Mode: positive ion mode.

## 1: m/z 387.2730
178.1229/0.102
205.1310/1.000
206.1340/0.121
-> Composition C20H36N4NaO2+; not identified further. Retention 88 s.
Fragment ions: 178.1229 C11H16NO+; 205.1310 C10H18N2NaO+ (loss of C10H18N2O)

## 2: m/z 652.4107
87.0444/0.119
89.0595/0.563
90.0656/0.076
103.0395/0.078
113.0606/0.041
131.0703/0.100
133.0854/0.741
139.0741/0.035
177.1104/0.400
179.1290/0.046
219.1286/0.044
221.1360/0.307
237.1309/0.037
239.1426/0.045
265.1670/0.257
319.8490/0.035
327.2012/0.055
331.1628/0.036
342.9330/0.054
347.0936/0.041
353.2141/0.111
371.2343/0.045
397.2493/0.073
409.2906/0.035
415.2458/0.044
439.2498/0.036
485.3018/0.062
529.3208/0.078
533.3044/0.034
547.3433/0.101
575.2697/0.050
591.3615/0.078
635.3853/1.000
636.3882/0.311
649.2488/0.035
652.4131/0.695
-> Composition C28H62NO15+; not identified further. Retention 142 s.
Fragment ions: 87.0444 C4H7O2+; 89.0595 C4H9O2+; 103.0395 C4H7O3+; 113.0606 C6H9O2+; 131.0703 C6H11O3+; 133.0854 C6H13O3+; 239.1426 C17H19O+; 265.1670 C15H23NO3+•; 327.2012 C14H31O8+; 353.2141 C26H27N+•; 591.3615 C26H55O14+ (loss of C2H7NO); 635.3853 C28H59O15+ (loss of NH3); 652.4131 C28H62NO15+ (precursor)

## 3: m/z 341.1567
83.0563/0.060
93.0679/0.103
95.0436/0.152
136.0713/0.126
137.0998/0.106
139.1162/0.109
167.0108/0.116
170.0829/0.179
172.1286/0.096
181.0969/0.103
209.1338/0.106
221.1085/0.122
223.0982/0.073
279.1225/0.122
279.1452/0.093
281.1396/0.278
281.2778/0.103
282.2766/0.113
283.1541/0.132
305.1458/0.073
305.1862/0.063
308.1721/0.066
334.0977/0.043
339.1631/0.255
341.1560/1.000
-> No confident match or formula. Retention 165 s.

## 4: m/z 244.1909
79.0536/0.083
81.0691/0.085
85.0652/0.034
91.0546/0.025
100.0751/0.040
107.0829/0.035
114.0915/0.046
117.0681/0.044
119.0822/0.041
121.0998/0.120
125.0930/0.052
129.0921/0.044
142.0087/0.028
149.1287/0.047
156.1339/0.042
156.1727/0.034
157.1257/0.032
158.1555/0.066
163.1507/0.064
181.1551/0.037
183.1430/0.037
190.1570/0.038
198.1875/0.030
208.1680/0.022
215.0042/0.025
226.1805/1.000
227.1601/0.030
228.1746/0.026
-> Likely formula C13H25NO3 ([M+H]+, ion C13H26NO3+). Retention 180 s.
Fragment ions: 79.0536 C6H7+ (loss of C7H19NO3); 81.0691 C6H9+ (loss of C7H17NO3); 114.0915 C6H12NO+ (loss of C7H14O2); 226.1805 C13H24NO2+ (loss of H2O)
Ranked candidates for C13H25NO3 [M+H]+: N-Undecanoylglycine, CCCCCCCCCCC(=O)NCC(=O)O 21%; none of these 79%

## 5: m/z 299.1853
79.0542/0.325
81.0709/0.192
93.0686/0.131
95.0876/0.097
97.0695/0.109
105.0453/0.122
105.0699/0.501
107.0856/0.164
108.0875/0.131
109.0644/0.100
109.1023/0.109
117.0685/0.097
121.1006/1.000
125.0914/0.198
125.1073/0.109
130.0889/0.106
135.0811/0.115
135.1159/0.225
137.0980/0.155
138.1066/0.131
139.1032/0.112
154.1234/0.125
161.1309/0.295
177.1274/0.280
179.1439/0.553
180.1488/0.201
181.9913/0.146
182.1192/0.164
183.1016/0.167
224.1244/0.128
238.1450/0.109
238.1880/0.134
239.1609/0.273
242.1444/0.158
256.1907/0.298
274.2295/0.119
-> Composition C16H27O5+; not identified further. Retention 189 s.
Fragment ions: 79.0542 C6H7+; 81.0709 C6H9+; 105.0699 C8H9+ (loss of C8H18O5); 107.0856 C8H11+ (loss of C8H16O5); 109.0644 C7H9O+ (loss of C9H18O4); 121.1006 C9H13+ (loss of C7H14O5); 135.0811 C9H11O+ (loss of C7H16O4); 135.1159 C10H15+ (loss of C6H12O5); 177.1274 C12H17O+ (loss of C4H10O4); 179.1439 C12H19O+ (loss of C4H8O4); 183.1016 C10H15O3+ (loss of C6H12O2)
Ranked candidates for C16H26O5 [M+H]+: COC1OC(OC(C)=O)C23OCCC2C(C)CCC3C1C 19%; CC1(C)OC2CCC3(C)OC(=O)OCC3C2(C)CCC1O 5%; CCCC(=O)C=CC(C)C(OC(C)=O)C(C)(C)C(=O)OC 4%; none of these 72%

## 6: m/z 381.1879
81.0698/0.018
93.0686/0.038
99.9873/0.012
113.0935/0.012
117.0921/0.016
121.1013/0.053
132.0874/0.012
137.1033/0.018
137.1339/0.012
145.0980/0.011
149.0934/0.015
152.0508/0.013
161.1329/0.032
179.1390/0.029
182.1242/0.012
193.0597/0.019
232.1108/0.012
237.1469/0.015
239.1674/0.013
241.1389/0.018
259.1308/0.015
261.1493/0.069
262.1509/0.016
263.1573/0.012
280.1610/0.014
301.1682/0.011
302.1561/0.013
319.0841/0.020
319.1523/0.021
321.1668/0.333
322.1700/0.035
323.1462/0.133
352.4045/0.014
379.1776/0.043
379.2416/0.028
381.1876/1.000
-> Likely formula C18H30O7 ([M+Na]+, ion C18H30NaO7+). Likely class: Carboxylic acids and derivatives. Retention 190 s.
Fragment ions: 81.0698 C6H9+; 121.1013 C9H13+; 149.0934 C8H14NaO+; 161.1329 C12H17+; 259.1308 C14H20NaO3+ (loss of C4H10O4); 261.1493 C16H21O3+ (loss of C2H9NaO4); 321.1668 C16H26NaO5+ (loss of C2H4O2); 323.1462 C15H24NaO6+ (loss of C3H6O); 381.1876 C18H30NaO7+ (precursor)
Ranked candidates for C18H30O7 [M+Na]+: 2-[6-(2,4-diacetyloxybutyl)-3-methyloxan-2-yl]ethyl acetate, CC(=O)OCCC(CC1CCC(C)C(CCOC(C)=O)O1)OC(C)=O 18%; none of these 82%

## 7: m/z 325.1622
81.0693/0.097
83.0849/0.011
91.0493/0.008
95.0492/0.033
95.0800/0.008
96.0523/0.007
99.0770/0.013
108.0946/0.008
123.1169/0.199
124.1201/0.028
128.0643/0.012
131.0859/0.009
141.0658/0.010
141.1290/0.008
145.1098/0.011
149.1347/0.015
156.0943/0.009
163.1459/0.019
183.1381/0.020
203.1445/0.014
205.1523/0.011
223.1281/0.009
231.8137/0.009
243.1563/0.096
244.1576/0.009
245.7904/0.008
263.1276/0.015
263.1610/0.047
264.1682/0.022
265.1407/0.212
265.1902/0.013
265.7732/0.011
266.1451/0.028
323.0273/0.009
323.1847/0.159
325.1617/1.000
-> Likely formula C15H26O6 ([M+Na]+, ion C15H26NaO6+). Retention 204 s.
Fragment ions: 81.0693 C6H9+; 83.0849 C6H11+; 95.0492 C6H7O+; 123.1169 C9H15+; 131.0859 C10H11+ (loss of C5H15NaO6); 183.1381 C11H19O2+ (loss of C4H7NaO4); 243.1563 C11H24NaO4+ (loss of C4H2O2); 263.1610 C14H24NaO3+ (loss of CH2O3); 265.1407 C13H22NaO4+ (loss of C2H4O2); 325.1617 C15H26NaO6+ (precursor)
Ranked candidates for C15H26O6 [M+Na]+: 2,2-bis(acetyloxymethyl)heptyl acetate, CCCCCC(COC(C)=O)(COC(C)=O)COC(C)=O 8%; (3,6-diacetyloxy-2,4-dimethylheptyl) acetate, CC(=O)OCC(C)C(OC(C)=O)C(C)CC(C)OC(C)=O 8%; none of these 84%

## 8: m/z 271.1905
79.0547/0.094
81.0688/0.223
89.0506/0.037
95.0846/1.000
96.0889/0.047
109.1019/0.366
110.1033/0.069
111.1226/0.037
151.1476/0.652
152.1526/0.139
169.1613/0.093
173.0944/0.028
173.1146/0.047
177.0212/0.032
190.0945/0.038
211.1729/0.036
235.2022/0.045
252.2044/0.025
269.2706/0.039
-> Likely formula C15H26O4 ([M+H]+, ion C15H27O4+). Retention 234 s.
Fragment ions: 79.0547 C6H7+ (loss of C9H20O4); 81.0688 C6H9+ (loss of C9H18O4); 95.0846 C7H11+ (loss of C8H16O4); 109.1019 C8H13+ (loss of C7H14O4); 151.1476 C11H19+ (loss of C4H8O4)
Ranked candidates for C15H26O4 [M+H]+: [(Z)-2-acetyloxyundec-5-enyl] acetate, CCCCCC=CCCC(COC(C)=O)OC(C)=O 8%; CC(=O)OCCC1C(C)(C)CCCC1(C)OC(C)=O 4%; CCCCCC=CCC(CCOC(C)=O)OC(C)=O (in silico) 3%; none of these 85%

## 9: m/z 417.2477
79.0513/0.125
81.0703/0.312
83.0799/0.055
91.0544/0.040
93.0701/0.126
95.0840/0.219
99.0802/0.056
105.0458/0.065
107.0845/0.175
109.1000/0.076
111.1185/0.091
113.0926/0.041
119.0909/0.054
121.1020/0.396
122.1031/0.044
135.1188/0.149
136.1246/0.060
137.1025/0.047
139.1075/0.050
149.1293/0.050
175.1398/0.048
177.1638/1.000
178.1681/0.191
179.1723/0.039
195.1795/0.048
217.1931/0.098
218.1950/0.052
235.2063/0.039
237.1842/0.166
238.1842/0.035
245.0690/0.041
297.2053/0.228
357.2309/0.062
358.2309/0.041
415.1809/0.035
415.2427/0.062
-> Likely formula C21H36O8 ([M+H]+, ion C21H37O8+). Retention 236 s.
Fragment ions: 81.0703 C6H9+; 91.0544 C7H7+; 93.0701 C7H9+; 99.0802 C6H11O+; 107.0845 C8H11+; 121.1020 C9H13+; 177.1638 C13H21+; 237.1842 C15H25O2+ (loss of C6H12O6); 297.2053 C17H29O4+ (loss of C4H8O4)

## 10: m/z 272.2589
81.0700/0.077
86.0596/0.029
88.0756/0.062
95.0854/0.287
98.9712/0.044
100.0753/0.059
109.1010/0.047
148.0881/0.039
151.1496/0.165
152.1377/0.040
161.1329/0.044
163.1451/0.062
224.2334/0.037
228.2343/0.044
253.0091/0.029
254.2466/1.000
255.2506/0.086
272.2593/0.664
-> Composition C16H34NO2+; not identified further. Retention 239 s.
Fragment ions: 81.0700 C6H9+ (loss of C10H25NO2); 88.0756 C4H10NO+ (loss of C12H24O); 95.0854 C7H11+ (loss of C9H23NO2); 100.0753 C5H10NO+ (loss of C11H24O); 109.1010 C8H13+ (loss of C8H21NO2); 254.2466 C16H32NO+ (loss of H2O); 272.2593 C16H34NO2+ (precursor)

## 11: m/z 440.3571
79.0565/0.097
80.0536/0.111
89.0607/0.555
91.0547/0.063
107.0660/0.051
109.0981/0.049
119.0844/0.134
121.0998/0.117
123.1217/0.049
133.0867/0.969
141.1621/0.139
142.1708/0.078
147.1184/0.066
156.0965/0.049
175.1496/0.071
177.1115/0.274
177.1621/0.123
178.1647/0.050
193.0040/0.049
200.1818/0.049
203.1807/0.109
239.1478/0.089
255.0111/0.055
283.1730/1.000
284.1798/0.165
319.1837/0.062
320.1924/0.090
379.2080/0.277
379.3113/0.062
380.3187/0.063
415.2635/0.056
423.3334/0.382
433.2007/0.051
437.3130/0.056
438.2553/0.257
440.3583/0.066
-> Likely formula C22H46O7 ([M+NH4]+, ion C22H50NO7+). Retention 243 s.
Fragment ions: 89.0607 C4H9O2+; 91.0547 C7H7+; 119.0844 C9H11+; 133.0867 C6H13O3+; 177.1115 C8H17O4+; 239.1478 C10H23O6+; 283.1730 C12H27O7+ (loss of C10H23N); 423.3334 C22H47O7+ (loss of NH3); 440.3583 C22H50NO7+ (precursor)
Ranked candidates for C22H46O7 [M+NH4]+: CCCCCCCCCCOCCOCCOCCOCCOCCOCCO 18%; CCCCCCCC(C)COCCOCCOCCOCCOCCOCCO 4%; none of these 78%

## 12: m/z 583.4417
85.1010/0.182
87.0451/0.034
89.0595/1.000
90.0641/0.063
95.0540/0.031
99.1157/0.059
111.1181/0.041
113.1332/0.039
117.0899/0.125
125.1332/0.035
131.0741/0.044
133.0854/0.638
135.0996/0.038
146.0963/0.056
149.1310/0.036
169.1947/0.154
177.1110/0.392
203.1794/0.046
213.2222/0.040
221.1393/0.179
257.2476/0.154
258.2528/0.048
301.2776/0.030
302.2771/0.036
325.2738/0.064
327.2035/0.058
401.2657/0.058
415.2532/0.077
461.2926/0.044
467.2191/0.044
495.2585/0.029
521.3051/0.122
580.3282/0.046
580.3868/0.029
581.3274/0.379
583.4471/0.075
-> [M+H]+ of C30H62O10: Polidocanol, CCCCCCCCCCCCOCCOCCOCCOCCOCCOCCOCCOCCOCCO, or an isomer much like it. Retention 281 s.
Fragment ions: 85.1010 C6H13+; 89.0595 C4H9O2+; 117.0899 C6H13O2+; 133.0854 C6H13O3+; 169.1947 C12H25+; 177.1110 C8H17O4+; 203.1794 C15H23+; 213.2222 C14H29O+; 221.1393 C10H21O5+; 257.2476 C16H33O2+; 415.2532 C18H39O10+ (loss of C12H24); 583.4471 C30H63O10+ (precursor)
Ranked candidates for C30H62O10 [M+H]+: Polidocanol, CCCCCCCCCCCCOCCOCCOCCOCCOCCOCCOCCOCCOCCO 48%; none of these 52%

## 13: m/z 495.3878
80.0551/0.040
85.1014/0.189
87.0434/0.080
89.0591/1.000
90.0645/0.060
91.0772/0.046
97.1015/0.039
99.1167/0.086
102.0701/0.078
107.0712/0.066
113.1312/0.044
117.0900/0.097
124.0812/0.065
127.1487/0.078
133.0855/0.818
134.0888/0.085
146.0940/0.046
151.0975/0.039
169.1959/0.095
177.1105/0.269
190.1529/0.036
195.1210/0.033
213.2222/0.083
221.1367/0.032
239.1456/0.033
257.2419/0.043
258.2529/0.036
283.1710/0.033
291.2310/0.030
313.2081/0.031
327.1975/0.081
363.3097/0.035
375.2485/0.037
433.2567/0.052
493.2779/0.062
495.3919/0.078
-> Likely formula C26H54O8 ([M+H]+, ion C26H55O8+). Retention 285 s.
Fragment ions: 85.1014 C6H13+; 87.0434 C4H7O2+; 89.0591 C4H9O2+; 99.1167 C7H15+; 107.0712 C4H11O3+; 117.0900 C6H13O2+; 127.1487 C9H19+; 133.0855 C6H13O3+; 169.1959 C12H25+; 213.2222 C14H29O+; 495.3919 C26H55O8+ (precursor)
Ranked candidates for C26H54O8 [M+H]+: Dodecylheptaglycol, CCCCCCCCCCCCOCCOCCOCCOCCOCCOCCOCCO 48%; none of these 52%

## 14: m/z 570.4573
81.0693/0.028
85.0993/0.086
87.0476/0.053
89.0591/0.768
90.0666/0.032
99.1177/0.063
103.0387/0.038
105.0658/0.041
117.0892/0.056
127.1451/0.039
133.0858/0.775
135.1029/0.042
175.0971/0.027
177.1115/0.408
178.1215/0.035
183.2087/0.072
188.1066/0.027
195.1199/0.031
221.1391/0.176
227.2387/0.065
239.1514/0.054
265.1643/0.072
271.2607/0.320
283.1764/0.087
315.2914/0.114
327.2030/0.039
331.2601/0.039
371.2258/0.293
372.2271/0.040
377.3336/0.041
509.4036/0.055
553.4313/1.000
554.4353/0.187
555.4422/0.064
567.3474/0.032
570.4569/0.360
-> Likely formula C29H60O9 ([M+NH4]+, ion C29H64NO9+). Retention 303 s.
Fragment ions: 89.0591 C4H9O2+; 99.1177 C7H15+; 133.0858 C6H13O3+; 177.1115 C8H17O4+; 221.1391 C10H21O5+; 265.1643 C12H25O6+; 283.1764 C12H27O7+; 371.2258 C16H35O9+ (loss of C13H29N); 509.4036 C27H57O8+ (loss of C2H7NO); 553.4313 C29H61O9+ (loss of NH3); 570.4569 C29H64NO9+ (precursor)
Ranked candidates for C29H60O9 [M+NH4]+: CCCCCCCCCCCCCOCCOCCOCCOCCOCCOCCOCCOCCO 33%; CC(C)CCCCCCCCCCOCCOCCOCCOCCOCCOCCOCCOCCO 7%; none of these 60%

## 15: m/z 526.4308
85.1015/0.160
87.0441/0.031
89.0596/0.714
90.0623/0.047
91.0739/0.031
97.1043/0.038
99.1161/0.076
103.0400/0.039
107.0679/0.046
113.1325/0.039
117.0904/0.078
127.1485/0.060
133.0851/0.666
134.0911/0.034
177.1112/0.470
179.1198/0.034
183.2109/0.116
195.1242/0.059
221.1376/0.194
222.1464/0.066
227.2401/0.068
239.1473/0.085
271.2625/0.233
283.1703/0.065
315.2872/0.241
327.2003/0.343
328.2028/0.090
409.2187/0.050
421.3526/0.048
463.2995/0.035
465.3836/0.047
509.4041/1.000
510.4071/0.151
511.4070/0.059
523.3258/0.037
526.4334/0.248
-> Likely formula C27H56O8 ([M+NH4]+, ion C27H60NO8+). Retention 306 s.
Fragment ions: 85.1015 C6H13+; 99.1161 C7H15+; 117.0904 C6H13O2+; 127.1485 C9H19+; 183.2109 C13H27+; 239.1473 C10H23O6+; 271.2625 C17H35O2+; 327.2003 C14H31O8+ (loss of C13H29N); 421.3526 C23H49O6+ (loss of C4H11NO2); 509.4041 C27H57O8+ (loss of NH3); 526.4334 C27H60NO8+ (precursor)
Ranked candidates for C27H56O8 [M+NH4]+: CCCCCCCCCCCCCOCCOCCOCCOCCOCCOCCOCCO 23%; CC(C)CCCCCCCCCCOCCOCCOCCOCCOCCOCCOCCO 16%; none of these 61%

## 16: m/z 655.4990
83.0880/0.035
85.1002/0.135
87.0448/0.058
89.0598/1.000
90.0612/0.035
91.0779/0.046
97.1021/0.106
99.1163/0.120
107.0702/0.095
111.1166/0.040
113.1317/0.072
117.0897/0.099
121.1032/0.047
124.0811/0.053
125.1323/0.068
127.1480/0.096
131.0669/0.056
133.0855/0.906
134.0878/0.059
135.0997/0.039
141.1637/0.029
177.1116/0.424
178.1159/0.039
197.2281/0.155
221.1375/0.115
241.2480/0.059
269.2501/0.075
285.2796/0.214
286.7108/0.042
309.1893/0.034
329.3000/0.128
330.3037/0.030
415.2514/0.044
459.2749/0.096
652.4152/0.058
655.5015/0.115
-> Likely formula C34H70O11 ([M+H]+, ion C34H71O11+). Retention 318 s.
Fragment ions: 85.1002 C6H13+; 87.0448 C4H7O2+; 89.0598 C4H9O2+; 97.1021 C7H13+; 99.1163 C7H15+; 107.0702 C4H11O3+; 111.1166 C8H15+; 113.1317 C8H17+; 125.1323 C9H17+; 127.1480 C9H19+; 133.0855 C6H13O3+; 177.1116 C8H17O4+; 221.1375 C10H21O5+; 285.2796 C18H37O2+; 415.2514 C18H39O10+; 655.5015 C34H71O11+ (precursor)
Ranked candidates for C34H70O11 [M+H]+: CCCCCCCCCCCCCCOCCOCCOCCOCCOCCOCCOCCOCCOCCOCCO 47%; none of these 53%

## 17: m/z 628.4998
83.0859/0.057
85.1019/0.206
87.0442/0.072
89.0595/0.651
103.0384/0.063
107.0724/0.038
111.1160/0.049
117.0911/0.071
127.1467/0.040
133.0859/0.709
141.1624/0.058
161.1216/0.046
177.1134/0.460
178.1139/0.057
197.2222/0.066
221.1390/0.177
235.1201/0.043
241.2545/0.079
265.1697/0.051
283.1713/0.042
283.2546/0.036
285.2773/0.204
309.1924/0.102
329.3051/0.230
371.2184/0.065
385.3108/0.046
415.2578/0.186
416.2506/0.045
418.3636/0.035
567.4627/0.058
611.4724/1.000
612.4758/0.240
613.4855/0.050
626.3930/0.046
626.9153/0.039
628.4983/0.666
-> Likely formula C32H66O10 ([M+NH4]+, ion C32H70NO10+). Likely class: Organooxygen compounds. Retention 321 s.
Fragment ions: 83.0859 C6H11+; 85.1019 C6H13+; 87.0442 C4H7O2+; 89.0595 C4H9O2+; 103.0384 C4H7O3+; 111.1160 C8H15+; 117.0911 C6H13O2+; 133.0859 C6H13O3+; 221.1390 C10H21O5+; 285.2773 C18H37O2+; 309.1924 C14H29O7+; 329.3051 C20H41O3+; 416.2506 C17H38NO10+; 611.4724 C32H67O10+ (loss of NH3); 628.4983 C32H70NO10+ (precursor)
Ranked candidates for C32H66O10 [M+NH4]+: CCCCCCCCCCCCCCOCCOCCOCCOCCOCCOCCOCCOCCOCCO 47%; none of these 53%

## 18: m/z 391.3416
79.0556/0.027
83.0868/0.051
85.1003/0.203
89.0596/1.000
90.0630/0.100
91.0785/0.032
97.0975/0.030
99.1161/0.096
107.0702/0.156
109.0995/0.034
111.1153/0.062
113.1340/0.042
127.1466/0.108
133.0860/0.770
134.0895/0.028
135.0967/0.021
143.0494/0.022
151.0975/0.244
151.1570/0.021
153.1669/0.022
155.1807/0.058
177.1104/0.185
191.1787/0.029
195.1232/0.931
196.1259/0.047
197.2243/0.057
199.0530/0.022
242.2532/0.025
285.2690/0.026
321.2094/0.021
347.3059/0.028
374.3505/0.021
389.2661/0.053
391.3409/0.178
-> Likely formula C22H46O5 ([M+H]+, ion C22H47O5+). Retention 342 s.
Fragment ions: 85.1003 C6H13+; 99.1161 C7H15+; 107.0702 C4H11O3+; 195.1232 C8H19O5+ (loss of C14H28); 391.3409 C22H47O5+ (precursor)
Ranked candidates for C22H46O5 [M+H]+: 2-[2-[2-(2-tetradecoxyethoxy)ethoxy]ethoxy]ethanol, CCCCCCCCCCCCCCOCCOCCOCCOCCO 48%; none of these 52%

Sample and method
Organism or sample type: Homo sapiens
Instrument: maXis
Preparation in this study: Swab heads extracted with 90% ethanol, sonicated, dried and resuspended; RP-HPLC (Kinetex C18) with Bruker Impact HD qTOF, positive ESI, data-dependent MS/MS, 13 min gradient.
Method: RP C18 LC-MS/MS positive, maXis qTOF
Material: feces (swab extract)
Extract: 90% ethanol
Study: AMG 500 antibiotics 09222016
Keywords: Fecal, American Gut, antibiotic
